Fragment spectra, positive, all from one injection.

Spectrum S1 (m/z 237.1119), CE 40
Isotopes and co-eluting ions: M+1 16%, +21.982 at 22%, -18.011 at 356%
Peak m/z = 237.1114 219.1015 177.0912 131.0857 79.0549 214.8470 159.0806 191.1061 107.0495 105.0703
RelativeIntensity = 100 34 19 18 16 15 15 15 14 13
label = [precursor] [C13H15O3+ (loss of H2O)] [C11H13O2+ (loss of C2H4O2)] [C10H11+] [C6H7+] - [C11H11O+ (loss of C2H6O3)] - [C7H7O+] [C8H9+]
What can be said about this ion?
The ion is C13H17O4+. Estimated probability 0.99. Eluted at 5.5 min.

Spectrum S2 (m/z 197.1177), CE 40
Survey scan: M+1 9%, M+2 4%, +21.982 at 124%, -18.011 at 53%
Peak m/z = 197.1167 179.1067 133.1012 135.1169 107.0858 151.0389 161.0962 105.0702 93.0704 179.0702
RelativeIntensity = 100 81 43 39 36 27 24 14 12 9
label = [precursor] [C11H15O2+ (loss of H2O)] [C10H13+ (loss of CH2O2 + H2O)] [C10H15+ (loss of CH2O3)] [C8H11+ (loss of C3H6O3)] - [C11H13O+ (loss of 2 H2O)] [C8H9+ (loss of C3H8O3)] [C7H9+] -
Annotation?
Loliolide, C11H16O3, [M+H]+, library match (level 2). SMILES CC1(C)CC(O)CC2(C)OC(=O)C=C12. Eluted at 5.4 min.

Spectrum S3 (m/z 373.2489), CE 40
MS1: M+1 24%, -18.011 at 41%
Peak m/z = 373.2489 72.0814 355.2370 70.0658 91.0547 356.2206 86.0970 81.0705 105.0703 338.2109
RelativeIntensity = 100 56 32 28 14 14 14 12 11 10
label = [precursor] [C4H10N+] - [C4H8N+] [C7H7+] - [C5H12N+] [C6H9+] [C8H9+] [C22H28NO2+ (loss of H2O + NH3)]
Annotation?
The ion is C22H33N2O3+. Estimated probability 0.99. Eluted at 5.5 min.

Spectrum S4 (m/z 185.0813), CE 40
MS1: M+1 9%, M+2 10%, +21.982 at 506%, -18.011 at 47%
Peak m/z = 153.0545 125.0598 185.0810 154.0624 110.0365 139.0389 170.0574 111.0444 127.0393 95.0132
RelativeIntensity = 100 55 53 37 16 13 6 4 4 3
label = [C8H9O3+ (loss of CH4O)] [C7H9O2+ (loss of C2H4O2)] [precursor] [C8H10O3+•] [C6H6O2+•] [C7H7O3+ (loss of C2H6O)] - [C6H7O2+ (loss of C3H6O2)] [C6H7O3+ (loss of C3H6O)] -
Which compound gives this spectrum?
3,4,5-Trimethoxyphenol, C9H12O4, [M+H]+, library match (level 2). SMILES COc1cc(O)cc(OC)c1OC. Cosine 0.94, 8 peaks. Eluted at 5.5 min.

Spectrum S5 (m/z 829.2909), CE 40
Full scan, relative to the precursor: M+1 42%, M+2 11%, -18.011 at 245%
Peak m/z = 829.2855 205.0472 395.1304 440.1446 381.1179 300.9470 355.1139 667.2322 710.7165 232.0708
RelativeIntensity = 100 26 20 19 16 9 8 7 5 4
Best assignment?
No confident match or formula. Eluted at 5.6 min.

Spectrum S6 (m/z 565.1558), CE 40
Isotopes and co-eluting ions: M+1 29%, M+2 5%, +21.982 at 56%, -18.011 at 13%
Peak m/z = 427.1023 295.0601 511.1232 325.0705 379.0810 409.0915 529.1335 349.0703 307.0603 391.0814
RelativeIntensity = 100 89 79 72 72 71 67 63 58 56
label = [C22H19O9+] [C17H11O5+] [C26H23O11+ (loss of 3 H2O)] [C18H13O6+] - - [C26H25O12+ (loss of 2 H2O)] - [C18H11O5+] -
What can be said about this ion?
Neutral formula C26H28O14 ([M+H]+); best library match Isoschaftoside, SMILES O=c1cc(-c2ccc(O)cc2)oc2c(C3OC(CO)C(O)C(O)C3O)c(O)c(C3OCC(O)C(O)C3O)c(O)c12. Could also be Schaftoside (O=c1cc(-c2ccc(O)cc2)oc2c(C3OCC(O)C(O)C3O)c(O)c(C3OC(CO)C(O)C(O)C3O)c(O)c12). Eluted at 5.5 min.

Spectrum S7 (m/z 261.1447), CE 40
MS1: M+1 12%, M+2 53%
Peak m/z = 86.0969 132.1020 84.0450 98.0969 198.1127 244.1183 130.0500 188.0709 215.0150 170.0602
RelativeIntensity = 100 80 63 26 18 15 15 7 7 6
label = [C5H12N+] [C6H14NO2+] [C4H6NO+] - [C10H16NO3+ (loss of CH5NO2)] [C11H18NO5+ (loss of NH3)] [C5H8NO3+] - - -
What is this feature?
gamma-Glutamylleucine, C11H20N2O5, [M+H]+, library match (level 2). SMILES CC(C)CC(NC(=O)CCC(N)C(=O)O)C(=O)O Isomers are not excluded. Eluted at 5.4 min.

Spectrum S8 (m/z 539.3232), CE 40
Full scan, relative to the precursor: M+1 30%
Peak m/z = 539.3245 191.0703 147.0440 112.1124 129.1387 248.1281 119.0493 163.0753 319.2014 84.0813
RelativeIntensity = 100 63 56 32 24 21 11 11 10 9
label = [precursor] [C11H11O3+] [C9H7O2+] [C7H14N+] [C7H17N2+] [C14H18NO3+] [C8H7O+] [C10H11O2+] [C18H27N2O3+] [C5H10N+]
What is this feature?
Ion C30H43N4O5+, likely [M+H]+ of C30H42N4O5; structure open. Estimated probability 0.94. Eluted at 5.4 min.
Candidates for C30H42N4O5 [M+H]+, with the chance of each: 0.13 COc1ccc(C=CC(=O)N2CCCCNCCCNC(c3ccc(O)cc3)CC(=O)NCCC2)cc1OC (in silico); 0.87 other

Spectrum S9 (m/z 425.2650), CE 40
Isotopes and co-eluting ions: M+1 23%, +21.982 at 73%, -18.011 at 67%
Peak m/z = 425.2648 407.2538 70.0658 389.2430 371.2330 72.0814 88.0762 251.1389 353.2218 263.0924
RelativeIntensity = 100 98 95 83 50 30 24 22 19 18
label = [precursor] [C22H35N2O5+ (loss of H2O)] [C4H8N+] [C22H33N2O4+ (loss of 2 H2O)] [C22H31N2O3+ (loss of 3 H2O)] [C4H10N+] [C4H10NO+] [C13H19N2O3+] [C22H29N2O2+ (loss of H8O4)] -
What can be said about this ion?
Ion C22H37N2O6+, likely [M+H]+ of C22H36N2O6; structure open. Estimated probability 0.90. Eluted at 5.5 min.

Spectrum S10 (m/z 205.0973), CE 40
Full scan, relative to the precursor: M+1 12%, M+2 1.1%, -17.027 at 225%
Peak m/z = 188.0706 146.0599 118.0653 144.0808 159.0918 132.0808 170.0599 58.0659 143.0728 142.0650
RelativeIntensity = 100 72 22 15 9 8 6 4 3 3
label = [C11H10NO2+ (loss of NH3)] [C9H8NO+ (loss of C2H5NO)] [C8H8N+ (loss of C3H5NO2)] [C10H10N+ (loss of CH3NO2)] [C10H11N2+ (loss of CH2O2)] [C9H10N+ (loss of C2H3NO2)] [C11H8NO+ (loss of H2O + NH3)] - - [C10H8N+ (loss of CH5NO2)]
What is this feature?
[M+H]+, C11H12N2O2, C(N)(Cc1c[nH]c2ccccc12)C(=O)O, Tryptophan [level 2] Alternative with the same formula: O=C(O)CNCc1c[nH]c2ccccc12. Eluted at 5.4 min.

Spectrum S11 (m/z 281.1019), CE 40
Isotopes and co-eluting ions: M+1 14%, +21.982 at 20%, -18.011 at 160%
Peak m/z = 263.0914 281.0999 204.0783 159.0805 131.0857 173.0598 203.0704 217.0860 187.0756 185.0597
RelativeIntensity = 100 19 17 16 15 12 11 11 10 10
label = [C14H15O5+ (loss of H2O)] [precursor] [C12H12O3+•] [C11H11O+] [C10H11+] [C11H9O2+] [C12H11O3+ (loss of C2H6O3)] [C13H13O3+ (loss of CH2O2 + H2O)] [C12H11O2+ (loss of C2H6O4)] [C12H9O2+ (loss of C2H8O4)]
Identity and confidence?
Ion C14H17O6+, likely [M+H]+ of C14H16O6; structure open. Estimated probability 0.96. Eluted at 5.4 min.

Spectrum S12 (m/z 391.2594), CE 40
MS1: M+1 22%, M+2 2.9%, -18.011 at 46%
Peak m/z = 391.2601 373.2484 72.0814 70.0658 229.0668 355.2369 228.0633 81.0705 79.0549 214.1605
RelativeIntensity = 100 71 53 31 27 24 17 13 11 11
label = [precursor] [C22H33N2O3+ (loss of H2O)] [C4H10N+] [C4H8N+] - - - [C6H9+] [C6H7+] [C15H20N+]
What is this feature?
Tentative composition C22H35N2O4+. Estimated probability 0.66. Eluted at 5.5 min.

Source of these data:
Sample origin: Triticum aestivum
Acquired on: Thermo Q Exactive HF-X Orbitrap
Sample: method: positive polarity, C18; material: grain; extract: 80% methanol; strain: Zhoumai 22; sample source: wheat grains; cultivar: ZM22
Data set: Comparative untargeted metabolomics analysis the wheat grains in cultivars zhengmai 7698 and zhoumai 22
